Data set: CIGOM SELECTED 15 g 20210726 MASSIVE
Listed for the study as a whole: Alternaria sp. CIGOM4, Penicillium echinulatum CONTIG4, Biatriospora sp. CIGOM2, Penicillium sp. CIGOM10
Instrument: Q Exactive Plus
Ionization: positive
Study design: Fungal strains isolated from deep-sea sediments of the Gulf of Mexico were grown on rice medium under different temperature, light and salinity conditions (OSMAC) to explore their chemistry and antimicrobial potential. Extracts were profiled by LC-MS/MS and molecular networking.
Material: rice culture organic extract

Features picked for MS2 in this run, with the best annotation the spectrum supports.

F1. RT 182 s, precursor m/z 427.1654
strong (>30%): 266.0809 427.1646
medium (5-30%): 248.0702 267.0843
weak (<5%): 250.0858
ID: No confident match or formula.

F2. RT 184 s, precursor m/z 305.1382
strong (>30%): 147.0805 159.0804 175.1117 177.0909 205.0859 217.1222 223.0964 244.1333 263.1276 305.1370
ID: Best ion formula, uncertain: C17H21O5+. Confidence 0.78.

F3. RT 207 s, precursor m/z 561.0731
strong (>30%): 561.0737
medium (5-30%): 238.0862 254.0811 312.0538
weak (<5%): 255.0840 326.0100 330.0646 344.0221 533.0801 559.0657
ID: Unassigned.
